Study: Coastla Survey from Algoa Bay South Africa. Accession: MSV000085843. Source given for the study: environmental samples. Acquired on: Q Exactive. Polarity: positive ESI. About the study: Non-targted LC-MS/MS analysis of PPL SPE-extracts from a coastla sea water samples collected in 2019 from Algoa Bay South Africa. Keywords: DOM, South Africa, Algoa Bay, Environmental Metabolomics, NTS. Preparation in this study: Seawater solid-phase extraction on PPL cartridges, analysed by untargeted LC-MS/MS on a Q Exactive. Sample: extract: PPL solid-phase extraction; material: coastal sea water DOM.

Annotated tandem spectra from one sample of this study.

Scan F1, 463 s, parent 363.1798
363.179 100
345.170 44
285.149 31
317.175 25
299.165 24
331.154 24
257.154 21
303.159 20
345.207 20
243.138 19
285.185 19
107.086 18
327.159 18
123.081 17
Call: Composition C20H27O6+; not identified further. Estimated probability 1.00.
Peak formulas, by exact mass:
- 107.086: C8H11+
- 243.138: C16H19O2+
- 257.154: C17H21O2+
- 285.149: C18H21O3+ (C2H6O3 lost)
- 285.185: C19H25O2+ (CH2O4 lost)
- 299.165: C19H23O3+ (CH2O2 + H2O lost)
- 303.159: C18H23O4+ (C2H4O2 lost)
- 317.175: C19H25O4+ (CH2O2 lost)
- 327.159: C20H23O4+ (2 H2O lost)
- 331.154: C19H23O5+ (CH4O lost)
- 345.170: C20H25O5+ (H2O lost)
- 363.179: C20H27O6+ precursor

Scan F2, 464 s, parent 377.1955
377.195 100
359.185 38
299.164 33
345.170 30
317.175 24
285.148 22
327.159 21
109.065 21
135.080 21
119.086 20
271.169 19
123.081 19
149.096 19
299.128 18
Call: Composition C21H29O6+; not identified further. Likely class: Prenol lipids. Estimated probability 1.00.
Peak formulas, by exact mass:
- 109.065: C7H9O+
- 119.086: C9H11+
- 271.169: C18H23O2+
- 285.148: C18H21O3+ (C3H8O3 lost)
- 299.128: C18H19O4+ (C3H10O2 lost)
- 299.164: C19H23O3+ (C2H6O3 lost)
- 317.175: C19H25O4+ (C2H4O2 lost)
- 327.159: C20H23O4+ (CH6O2 lost)
- 345.170: C20H25O5+ (CH4O lost)
- 359.185: C21H27O5+ (H2O lost)
- 377.195: C21H29O6+ precursor

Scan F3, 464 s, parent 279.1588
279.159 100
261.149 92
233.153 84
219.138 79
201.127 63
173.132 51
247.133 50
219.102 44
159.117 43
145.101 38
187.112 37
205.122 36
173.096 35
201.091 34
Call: C16H23O4+; most likely C16H22O4 as [M+H]+. No structure assigned. Estimated probability 0.90.
Peak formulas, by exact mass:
- 173.132: C13H17+
- 201.091: C13H13O2+ (C3H10O2 lost)
- 201.127: C14H17O+ (C2H6O3 lost)
- 205.122: C13H17O2+ (C3H6O2 lost)
- 219.102: C13H15O3+ (C3H8O lost)
- 219.138: C14H19O2+ (C2H4O2 lost)
- 233.153: C15H21O2+ (CH2O2 lost)
- 247.133: C15H19O3+ (CH4O lost)
- 261.149: C16H21O3+ (H2O lost)
- 279.159: C16H23O4+ precursor

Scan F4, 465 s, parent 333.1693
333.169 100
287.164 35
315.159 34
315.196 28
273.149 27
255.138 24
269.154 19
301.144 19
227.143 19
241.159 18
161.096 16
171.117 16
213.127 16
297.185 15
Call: Composition C19H25O5+; not identified further. Estimated probability 1.00.
Peak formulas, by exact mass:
- 171.117: C13H15+
- 213.127: C15H17O+
- 227.143: C16H19O+
- 241.159: C17H21O+ (C2H4O4 lost)
- 255.138: C17H19O2+ (C2H6O3 lost)
- 269.154: C18H21O2+ (CH2O2 + H2O lost)
- 273.149: C17H21O3+ (C2H4O2 lost)
- 287.164: C18H23O3+ (CH2O2 lost)
- 301.144: C18H21O4+ (CH4O lost)
- 315.159: C19H23O4+ (H2O lost)
- 333.169: C19H25O5+ precursor

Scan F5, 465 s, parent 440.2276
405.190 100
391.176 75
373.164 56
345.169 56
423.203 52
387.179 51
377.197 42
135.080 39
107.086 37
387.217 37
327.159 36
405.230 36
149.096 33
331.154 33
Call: C22H34NO8+; most likely C22H30O8 as [M+NH4]+. No structure assigned. Estimated probability 0.97.
Peak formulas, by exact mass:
- 107.086: C8H11+
- 327.159: C20H23O4+
- 331.154: C19H23O5+
- 345.169: C20H25O5+ (C2H9NO3 lost)
- 373.164: C21H25O6+ (CH9NO2 lost)
- 377.197: C21H29O6+ (CH5NO2 lost)
- 387.179: C22H27O6+ (2 H2O + NH3 lost)
- 391.176: C21H27O7+ (CH7NO lost)
- 405.190: C22H29O7+ (H2O + NH3 lost)

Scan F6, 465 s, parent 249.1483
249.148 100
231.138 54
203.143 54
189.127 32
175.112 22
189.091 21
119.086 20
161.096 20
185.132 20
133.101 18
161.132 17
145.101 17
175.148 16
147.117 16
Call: Composition C15H21O3+; not identified further. Likely class: Prenol lipids. Estimated probability 1.00.
Peak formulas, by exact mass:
- 119.086: C9H11+
- 147.117: C11H15+
- 161.132: C12H17+ (C3H4O3 lost)
- 175.148: C13H19+ (C2H2O3 lost)
- 185.132: C14H17+ (CH2O2 + H2O lost)
- 189.091: C12H13O2+ (C3H8O lost)
- 189.127: C13H17O+ (C2H4O2 lost)
- 203.143: C14H19O+ (CH2O2 lost)
- 231.138: C15H19O2+ (H2O lost)
- 249.148: C15H21O3+ precursor

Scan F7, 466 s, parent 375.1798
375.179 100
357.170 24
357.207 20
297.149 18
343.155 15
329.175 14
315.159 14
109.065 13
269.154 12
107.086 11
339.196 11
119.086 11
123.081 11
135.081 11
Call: Composition C21H27O6+; not identified further. Estimated probability 1.00.
Peak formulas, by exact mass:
- 107.086: C8H11+
- 109.065: C7H9O+
- 119.086: C9H11+
- 269.154: C18H21O2+
- 297.149: C19H21O3+ (C2H6O3 lost)
- 315.159: C19H23O4+ (C2H4O2 lost)
- 329.175: C20H25O4+ (CH2O2 lost)
- 343.155: C20H23O5+ (CH4O lost)
- 357.170: C21H25O5+ (H2O lost)
- 375.179: C21H27O6+ precursor

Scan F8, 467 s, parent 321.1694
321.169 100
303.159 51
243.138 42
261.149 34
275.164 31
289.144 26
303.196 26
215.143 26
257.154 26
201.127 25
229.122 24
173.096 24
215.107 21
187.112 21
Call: C18H25O5+; most likely C18H24O5 as [M+H]+. No structure assigned. Estimated probability 0.88.
Peak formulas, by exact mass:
- 201.127: C14H17O+
- 215.107: C14H15O2+
- 215.143: C15H19O+
- 229.122: C15H17O2+ (C3H8O3 lost)
- 243.138: C16H19O2+ (C2H6O3 lost)
- 257.154: C17H21O2+ (CH2O2 + H2O lost)
- 261.149: C16H21O3+ (C2H4O2 lost)
- 275.164: C17H23O3+ (CH2O2 lost)
- 289.144: C17H21O4+ (CH4O lost)
- 303.159: C18H23O4+ (H2O lost)
- 321.169: C18H25O5+ precursor

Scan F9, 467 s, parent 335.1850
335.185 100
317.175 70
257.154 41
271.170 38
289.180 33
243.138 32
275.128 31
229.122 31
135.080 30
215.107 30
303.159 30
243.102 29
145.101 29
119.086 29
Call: Composition C19H27O5+; not identified further. Estimated probability 1.00.
Peak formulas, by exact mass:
- 119.086: C9H11+
- 215.107: C14H15O2+
- 229.122: C15H17O2+
- 243.138: C16H19O2+ (C3H8O3 lost)
- 257.154: C17H21O2+ (C2H6O3 lost)
- 271.170: C18H23O2+ (CH2O2 + H2O lost)
- 275.128: C16H19O4+ (C3H8O lost)
- 289.180: C18H25O3+ (CH2O2 lost)
- 303.159: C18H23O4+ (CH4O lost)
- 317.175: C19H25O4+ (H2O lost)
- 335.185: C19H27O5+ precursor

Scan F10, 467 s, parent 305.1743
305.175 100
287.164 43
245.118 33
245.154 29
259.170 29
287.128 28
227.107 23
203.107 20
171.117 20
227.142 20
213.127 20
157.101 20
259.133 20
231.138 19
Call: Composition C18H25O4+; not identified further. Estimated probability 1.00.
Peak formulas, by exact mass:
- 171.117: C13H15+
- 203.107: C13H15O2+
- 213.127: C15H17O+ (C3H8O3 lost)
- 227.107: C15H15O2+ (C3H10O2 lost)
- 227.142: C16H19O+ (C2H6O3 lost)
- 231.138: C15H19O2+ (C3H6O2 lost)
- 245.118: C15H17O3+ (C3H8O lost)
- 245.154: C16H21O2+ (C2H4O2 lost)
- 259.133: C16H19O3+ (C2H6O lost)
- 259.170: C17H23O2+ (CH2O2 lost)
- 287.164: C18H23O3+ (H2O lost)
- 305.175: C18H25O4+ precursor

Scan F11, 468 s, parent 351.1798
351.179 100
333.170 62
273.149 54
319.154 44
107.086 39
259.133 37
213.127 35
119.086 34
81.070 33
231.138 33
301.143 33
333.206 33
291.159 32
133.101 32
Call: C19H27O6+; most likely C19H26O6 as [M+H]+. No structure assigned. Estimated probability 0.89.
Peak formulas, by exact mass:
- 81.070: C6H9+
- 107.086: C8H11+
- 119.086: C9H11+
- 213.127: C15H17O+
- 231.138: C15H19O2+
- 259.133: C16H19O3+ (C3H8O3 lost)
- 273.149: C17H21O3+ (C2H6O3 lost)
- 291.159: C17H23O4+ (C2H4O2 lost)
- 301.143: C18H21O4+ (CH6O2 lost)
- 319.154: C18H23O5+ (CH4O lost)
- 333.170: C19H25O5+ (H2O lost)
- 351.179: C19H27O6+ precursor

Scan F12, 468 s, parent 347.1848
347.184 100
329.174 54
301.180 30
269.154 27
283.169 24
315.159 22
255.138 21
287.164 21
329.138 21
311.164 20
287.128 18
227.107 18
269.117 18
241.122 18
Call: Composition C20H27O5+; not identified further. Estimated probability 1.00.
Peak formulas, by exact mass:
- 227.107: C15H15O2+
- 241.122: C16H17O2+
- 255.138: C17H19O2+ (C3H8O3 lost)
- 269.117: C17H17O3+ (C3H10O2 lost)
- 269.154: C18H21O2+ (C2H6O3 lost)
- 283.169: C19H23O2+ (CH2O2 + H2O lost)
- 287.128: C17H19O4+ (C3H8O lost)
- 287.164: C18H23O3+ (C2H4O2 lost)
- 301.180: C19H25O3+ (CH2O2 lost)
- 311.164: C20H23O3+ (2 H2O lost)
- 315.159: C19H23O4+ (CH4O lost)
- 329.174: C20H25O4+ (H2O lost)
- 347.184: C20H27O5+ precursor

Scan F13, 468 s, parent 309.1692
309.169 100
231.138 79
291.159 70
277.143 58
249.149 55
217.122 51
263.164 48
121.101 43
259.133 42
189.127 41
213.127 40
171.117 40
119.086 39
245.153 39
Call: Composition C17H25O5+; not identified further. Estimated probability 1.00.
Peak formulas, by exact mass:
- 119.086: C9H11+
- 171.117: C13H15+
- 189.127: C13H17O+
- 213.127: C15H17O+ (C2H8O4 lost)
- 217.122: C14H17O2+ (C3H8O3 lost)
- 231.138: C15H19O2+ (C2H6O3 lost)
- 245.153: C16H21O2+ (CH2O2 + H2O lost)
- 249.149: C15H21O3+ (C2H4O2 lost)
- 259.133: C16H19O3+ (CH6O2 lost)
- 263.164: C16H23O3+ (CH2O2 lost)
- 277.143: C16H21O4+ (CH4O lost)
- 291.159: C17H23O4+ (H2O lost)
- 309.169: C17H25O5+ precursor

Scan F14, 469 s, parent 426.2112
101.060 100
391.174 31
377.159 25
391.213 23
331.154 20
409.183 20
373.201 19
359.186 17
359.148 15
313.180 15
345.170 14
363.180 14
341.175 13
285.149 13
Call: C21H32NO8+; most likely C21H28O8 as [M+NH4]+. No structure assigned. Estimated probability 0.94.
Peak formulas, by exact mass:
- 101.060: C5H9O2+
- 285.149: C18H21O3+
- 313.180: C20H25O3+
- 331.154: C19H23O5+ (C2H9NO3 lost)
- 345.170: C20H25O5+ (CH7NO3 lost)
- 363.180: C20H27O6+ (CH5NO2 lost)
- 377.159: C20H25O7+ (CH7NO lost)

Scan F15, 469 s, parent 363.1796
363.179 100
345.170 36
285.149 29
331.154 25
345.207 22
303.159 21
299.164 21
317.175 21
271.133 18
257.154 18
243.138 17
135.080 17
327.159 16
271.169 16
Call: Composition C20H27O6+; not identified further. Estimated probability 1.00.
Peak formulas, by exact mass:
- 243.138: C16H19O2+
- 257.154: C17H21O2+
- 271.133: C17H19O3+ (C3H8O3 lost)
- 271.169: C18H23O2+ (C2H4O4 lost)
- 285.149: C18H21O3+ (C2H6O3 lost)
- 299.164: C19H23O3+ (CH2O2 + H2O lost)
- 303.159: C18H23O4+ (C2H4O2 lost)
- 317.175: C19H25O4+ (CH2O2 lost)
- 327.159: C20H23O4+ (2 H2O lost)
- 331.154: C19H23O5+ (CH4O lost)
- 345.170: C20H25O5+ (H2O lost)
- 363.179: C20H27O6+ precursor

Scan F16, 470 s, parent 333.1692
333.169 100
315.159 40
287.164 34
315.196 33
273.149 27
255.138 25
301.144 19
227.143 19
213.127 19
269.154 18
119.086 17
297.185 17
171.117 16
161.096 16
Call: Composition C19H25O5+; not identified further. Estimated probability 1.00.
Peak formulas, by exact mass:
- 119.086: C9H11+
- 171.117: C13H15+
- 213.127: C15H17O+
- 227.143: C16H19O+
- 255.138: C17H19O2+ (C2H6O3 lost)
- 269.154: C18H21O2+ (CH2O2 + H2O lost)
- 273.149: C17H21O3+ (C2H4O2 lost)
- 287.164: C18H23O3+ (CH2O2 lost)
- 301.144: C18H21O4+ (CH4O lost)
- 315.159: C19H23O4+ (H2O lost)
- 333.169: C19H25O5+ precursor

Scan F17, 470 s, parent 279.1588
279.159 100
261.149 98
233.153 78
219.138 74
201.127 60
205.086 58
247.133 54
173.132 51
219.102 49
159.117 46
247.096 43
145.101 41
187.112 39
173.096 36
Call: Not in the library, but it fragments like Damsin (C=C1C(=O)OC2C1CCC(C)C1CCC(=O)C12C) offset by +30.0106 = +CH2O. That gives C16H22O4 ([M+H]+). The link is tentative.
Peak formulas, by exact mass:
- 201.127: C14H17O+ (C2H6O3 lost)
- 205.086: C12H13O3+ (C4H10O lost)
- 219.102: C13H15O3+ (C3H8O lost)
- 219.138: C14H19O2+ (C2H4O2 lost)
- 233.153: C15H21O2+ (CH2O2 lost)
- 261.149: C16H21O3+ (H2O lost)
- 279.159: C16H23O4+ precursor

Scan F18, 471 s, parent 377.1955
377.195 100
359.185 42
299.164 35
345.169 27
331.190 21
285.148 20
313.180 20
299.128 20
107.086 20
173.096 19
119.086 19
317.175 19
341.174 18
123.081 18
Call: C21H29O6+; most likely C21H28O6 as [M+H]+. No structure assigned. Estimated probability 0.83.
Peak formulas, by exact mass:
- 107.086: C8H11+
- 119.086: C9H11+
- 285.148: C18H21O3+ (C3H8O3 lost)
- 299.128: C18H19O4+ (C3H10O2 lost)
- 299.164: C19H23O3+ (C2H6O3 lost)
- 313.180: C20H25O3+ (CH2O2 + H2O lost)
- 317.175: C19H25O4+ (C2H4O2 lost)
- 331.190: C20H27O4+ (CH2O2 lost)
- 341.174: C21H25O4+ (2 H2O lost)
- 345.169: C20H25O5+ (CH4O lost)
- 359.185: C21H27O5+ (H2O lost)
- 377.195: C21H29O6+ precursor
Chance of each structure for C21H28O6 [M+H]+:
- 0.39 picrasin B, COC1=C(C)C2CC(=O)OC3CC4C(C)CC(O)C(=O)C4(C)C(C1=O)C32C
- 0.14 COC1=CC(C)C2CC3OC(=O)CC4C(C)C(O)C(=O)C(C2(C)C1=O)C34C
- 0.47 other

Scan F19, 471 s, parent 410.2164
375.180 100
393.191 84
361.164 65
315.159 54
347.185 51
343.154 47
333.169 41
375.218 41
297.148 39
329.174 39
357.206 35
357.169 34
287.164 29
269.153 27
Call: C21H32NO7+; most likely C21H28O7 as [M+NH4]+. No structure assigned. Estimated probability 0.91.
Peak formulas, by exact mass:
- 269.153: C18H21O2+
- 287.164: C18H23O3+
- 297.148: C19H21O3+
- 315.159: C19H23O4+ (C2H9NO3 lost)
- 329.174: C20H25O4+ (CH7NO3 lost)
- 333.169: C19H25O5+ (C2H7NO2 lost)
- 343.154: C20H23O5+ (CH9NO2 lost)
- 347.185: C20H27O5+ (CH5NO2 lost)
- 357.169: C21H25O5+ (2 H2O + NH3 lost)
- 361.164: C20H25O6+ (CH7NO lost)
- 375.180: C21H27O6+ (H2O + NH3 lost)
- 393.191: C21H29O7+ (NH3 lost)

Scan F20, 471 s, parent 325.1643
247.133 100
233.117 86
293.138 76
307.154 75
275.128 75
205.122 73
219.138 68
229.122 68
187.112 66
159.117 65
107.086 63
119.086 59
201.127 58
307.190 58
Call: C17H25O6+; most likely C17H24O6 as [M+H]+. No structure assigned. Estimated probability 0.80.
Peak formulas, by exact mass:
- 107.086: C8H11+
- 119.086: C9H11+
- 201.127: C14H17O+
- 205.122: C13H17O2+
- 219.138: C14H19O2+
- 229.122: C15H17O2+ (C2H8O4 lost)
- 233.117: C14H17O3+ (C3H8O3 lost)
- 247.133: C15H19O3+ (C2H6O3 lost)
- 275.128: C16H19O4+ (CH6O2 lost)
- 293.138: C16H21O5+ (CH4O lost)
- 307.154: C17H23O5+ (H2O lost)

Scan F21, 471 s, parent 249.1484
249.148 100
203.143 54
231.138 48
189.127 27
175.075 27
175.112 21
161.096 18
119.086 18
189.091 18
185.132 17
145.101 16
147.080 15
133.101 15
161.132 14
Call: Composition C15H21O3+; not identified further. Likely class: Prenol lipids. Estimated probability 1.00.
Peak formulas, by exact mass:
- 119.086: C9H11+
- 147.080: C10H11O+
- 161.132: C12H17+ (C3H4O3 lost)
- 175.075: C11H11O2+ (C4H10O lost)
- 185.132: C14H17+ (CH2O2 + H2O lost)
- 189.091: C12H13O2+ (C3H8O lost)
- 189.127: C13H17O+ (C2H4O2 lost)
- 203.143: C14H19O+ (CH2O2 lost)
- 231.138: C15H19O2+ (H2O lost)
- 249.148: C15H21O3+ precursor

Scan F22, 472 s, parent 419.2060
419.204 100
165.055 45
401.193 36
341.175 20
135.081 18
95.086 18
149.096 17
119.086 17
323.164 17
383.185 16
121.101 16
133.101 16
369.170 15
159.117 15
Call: Composition C23H31O7+; not identified further. Estimated probability 0.99.
Peak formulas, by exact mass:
- 95.086: C7H11+
- 119.086: C9H11+
- 165.055: C9H9O3+
- 323.164: C21H23O3+ (C2H8O4 lost)
- 341.175: C21H25O4+ (C2H6O3 lost)
- 369.170: C22H25O5+ (CH6O2 lost)
- 383.185: C23H27O5+ (2 H2O lost)
- 419.204: C23H31O7+ precursor

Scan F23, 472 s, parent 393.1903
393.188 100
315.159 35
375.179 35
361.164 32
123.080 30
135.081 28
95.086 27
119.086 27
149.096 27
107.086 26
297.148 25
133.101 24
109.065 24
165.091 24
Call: Composition C21H29O7+; not identified further. Estimated probability 1.00.
Peak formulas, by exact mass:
- 95.086: C7H11+
- 107.086: C8H11+
- 109.065: C7H9O+
- 119.086: C9H11+
- 165.091: C10H13O2+
- 297.148: C19H21O3+ (C2H8O4 lost)
- 315.159: C19H23O4+ (C2H6O3 lost)
- 361.164: C20H25O6+ (CH4O lost)
- 375.179: C21H27O6+ (H2O lost)
- 393.188: C21H29O7+ precursor

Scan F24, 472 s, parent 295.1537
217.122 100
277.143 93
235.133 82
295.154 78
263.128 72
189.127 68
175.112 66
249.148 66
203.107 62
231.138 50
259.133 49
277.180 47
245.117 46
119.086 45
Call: C16H23O5+; most likely C16H22O5 as [M+H]+. No structure assigned. Estimated probability 0.87.
Peak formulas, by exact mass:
- 119.086: C9H11+
- 189.127: C13H17O+
- 203.107: C13H15O2+ (C3H8O3 lost)
- 217.122: C14H17O2+ (C2H6O3 lost)
- 231.138: C15H19O2+ (CH2O2 + H2O lost)
- 235.133: C14H19O3+ (C2H4O2 lost)
- 245.117: C15H17O3+ (CH6O2 lost)
- 249.148: C15H21O3+ (CH2O2 lost)
- 259.133: C16H19O3+ (2 H2O lost)
- 263.128: C15H19O4+ (CH4O lost)
- 277.143: C16H21O4+ (H2O lost)
- 295.154: C16H23O5+ precursor

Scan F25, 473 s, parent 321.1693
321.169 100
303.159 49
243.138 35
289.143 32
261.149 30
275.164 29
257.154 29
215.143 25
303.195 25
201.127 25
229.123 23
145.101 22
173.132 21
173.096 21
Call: C18H25O5+; most likely C18H24O5 as [M+H]+. No structure assigned. Estimated probability 0.87.
Peak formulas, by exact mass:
- 173.132: C13H17+
- 201.127: C14H17O+
- 215.143: C15H19O+
- 229.123: C15H17O2+ (C3H8O3 lost)
- 243.138: C16H19O2+ (C2H6O3 lost)
- 257.154: C17H21O2+ (CH2O2 + H2O lost)
- 261.149: C16H21O3+ (C2H4O2 lost)
- 275.164: C17H23O3+ (CH2O2 lost)
- 289.143: C17H21O4+ (CH4O lost)
- 303.159: C18H23O4+ (H2O lost)
- 321.169: C18H25O5+ precursor

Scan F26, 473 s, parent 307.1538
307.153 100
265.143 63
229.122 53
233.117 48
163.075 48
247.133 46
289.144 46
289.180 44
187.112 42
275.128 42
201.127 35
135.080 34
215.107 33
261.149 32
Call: Composition C17H23O5+; not identified further. Estimated probability 1.00.
Peak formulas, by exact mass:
- 163.075: C10H11O2+
- 201.127: C14H17O+
- 215.107: C14H15O2+ (C3H8O3 lost)
- 229.122: C15H17O2+ (C2H6O3 lost)
- 233.117: C14H17O3+ (C3H6O2 lost)
- 247.133: C15H19O3+ (C2H4O2 lost)
- 261.149: C16H21O3+ (CH2O2 lost)
- 265.143: C15H21O4+ (C2H2O lost)
- 275.128: C16H19O4+ (CH4O lost)
- 289.144: C17H21O4+ (H2O lost)
- 307.153: C17H23O5+ precursor

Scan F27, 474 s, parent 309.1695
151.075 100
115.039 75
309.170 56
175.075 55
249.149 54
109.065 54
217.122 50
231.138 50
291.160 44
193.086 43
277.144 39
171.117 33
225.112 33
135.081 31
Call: Composition C17H25O5+; not identified further. Estimated probability 1.00.
Peak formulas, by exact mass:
- 109.065: C7H9O+
- 115.039: C5H7O3+
- 151.075: C9H11O2+
- 171.117: C13H15+
- 175.075: C11H11O2+
- 193.086: C11H13O3+
- 217.122: C14H17O2+ (C3H8O3 lost)
- 225.112: C12H17O4+ (C5H8O lost)
- 231.138: C15H19O2+ (C2H6O3 lost)
- 249.149: C15H21O3+ (C2H4O2 lost)
- 277.144: C16H21O4+ (CH4O lost)
- 291.160: C17H23O4+ (H2O lost)
- 309.170: C17H25O5+ precursor

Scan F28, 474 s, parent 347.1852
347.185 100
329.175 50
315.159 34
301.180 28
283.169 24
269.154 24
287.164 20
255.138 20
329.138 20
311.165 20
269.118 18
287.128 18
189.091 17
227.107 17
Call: Composition C20H27O5+; not identified further. Estimated probability 1.00.
Peak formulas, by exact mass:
- 189.091: C12H13O2+
- 227.107: C15H15O2+
- 255.138: C17H19O2+ (C3H8O3 lost)
- 269.118: C17H17O3+ (C3H10O2 lost)
- 269.154: C18H21O2+ (C2H6O3 lost)
- 283.169: C19H23O2+ (CH2O2 + H2O lost)
- 287.128: C17H19O4+ (C3H8O lost)
- 287.164: C18H23O3+ (C2H4O2 lost)
- 301.180: C19H25O3+ (CH2O2 lost)
- 311.165: C20H23O3+ (2 H2O lost)
- 315.159: C19H23O4+ (CH4O lost)
- 329.175: C20H25O4+ (H2O lost)
- 347.185: C20H27O5+ precursor

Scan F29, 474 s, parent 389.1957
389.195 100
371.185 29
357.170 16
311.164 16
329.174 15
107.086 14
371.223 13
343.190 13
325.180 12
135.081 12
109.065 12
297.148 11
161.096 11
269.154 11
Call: Composition C22H29O6+; not identified further. Estimated probability 1.00.
Peak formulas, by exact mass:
- 107.086: C8H11+
- 109.065: C7H9O+
- 269.154: C18H21O2+
- 297.148: C19H21O3+ (C3H8O3 lost)
- 311.164: C20H23O3+ (C2H6O3 lost)
- 325.180: C21H25O3+ (CH2O2 + H2O lost)
- 329.174: C20H25O4+ (C2H4O2 lost)
- 343.190: C21H27O4+ (CH2O2 lost)
- 357.170: C21H25O5+ (CH4O lost)
- 371.185: C22H27O5+ (H2O lost)
- 389.195: C22H29O6+ precursor

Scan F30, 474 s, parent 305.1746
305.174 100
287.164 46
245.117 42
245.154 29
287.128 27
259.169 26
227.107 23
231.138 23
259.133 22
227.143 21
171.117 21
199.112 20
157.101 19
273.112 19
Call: Composition C18H25O4+; not identified further. Estimated probability 1.00.
Peak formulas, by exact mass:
- 171.117: C13H15+
- 199.112: C14H15O+
- 227.107: C15H15O2+ (C3H10O2 lost)
- 227.143: C16H19O+ (C2H6O3 lost)
- 231.138: C15H19O2+ (C3H6O2 lost)
- 245.117: C15H17O3+ (C3H8O lost)
- 245.154: C16H21O2+ (C2H4O2 lost)
- 259.133: C16H19O3+ (C2H6O lost)
- 259.169: C17H23O2+ (CH2O2 lost)
- 287.164: C18H23O3+ (H2O lost)
- 305.174: C18H25O4+ precursor

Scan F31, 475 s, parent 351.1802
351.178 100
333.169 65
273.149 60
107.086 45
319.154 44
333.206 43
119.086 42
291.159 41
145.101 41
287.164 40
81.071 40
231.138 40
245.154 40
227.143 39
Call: C19H27O6+; most likely C19H26O6 as [M+H]+. No structure assigned. Estimated probability 0.88.
Peak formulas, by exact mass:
- 81.071: C6H9+
- 107.086: C8H11+
- 119.086: C9H11+
- 227.143: C16H19O+
- 231.138: C15H19O2+
- 245.154: C16H21O2+
- 273.149: C17H21O3+ (C2H6O3 lost)
- 287.164: C18H23O3+ (CH2O2 + H2O lost)
- 291.159: C17H23O4+ (C2H4O2 lost)
- 319.154: C18H23O5+ (CH4O lost)
- 333.169: C19H25O5+ (H2O lost)
- 351.178: C19H27O6+ precursor

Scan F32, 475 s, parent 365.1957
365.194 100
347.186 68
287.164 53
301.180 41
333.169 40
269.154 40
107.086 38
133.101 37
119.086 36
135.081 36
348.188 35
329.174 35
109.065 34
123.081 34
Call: C20H29O6+; most likely C20H28O6 as [M+H]+. No structure assigned. Estimated probability 0.92.
Peak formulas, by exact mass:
- 107.086: C8H11+
- 109.065: C7H9O+
- 119.086: C9H11+
- 269.154: C18H21O2+ (C2H8O4 lost)
- 287.164: C18H23O3+ (C2H6O3 lost)
- 301.180: C19H25O3+ (CH2O2 + H2O lost)
- 329.174: C20H25O4+ (2 H2O lost)
- 333.169: C19H25O5+ (CH4O lost)
- 347.186: C20H27O5+ (H2O lost)
- 365.194: C20H29O6+ precursor

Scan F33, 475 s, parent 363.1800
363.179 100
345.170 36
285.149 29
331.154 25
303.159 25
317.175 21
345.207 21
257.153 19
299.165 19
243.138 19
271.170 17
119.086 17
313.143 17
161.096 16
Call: C20H27O6+; most likely C20H26O6 as [M+H]+. No structure assigned. Estimated probability 0.87.
Peak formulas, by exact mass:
- 119.086: C9H11+
- 243.138: C16H19O2+
- 257.153: C17H21O2+
- 271.170: C18H23O2+ (C2H4O4 lost)
- 285.149: C18H21O3+ (C2H6O3 lost)
- 299.165: C19H23O3+ (CH2O2 + H2O lost)
- 303.159: C18H23O4+ (C2H4O2 lost)
- 313.143: C19H21O4+ (CH6O2 lost)
- 317.175: C19H25O4+ (CH2O2 lost)
- 331.154: C19H23O5+ (CH4O lost)
- 345.170: C20H25O5+ (H2O lost)
- 363.179: C20H27O6+ precursor
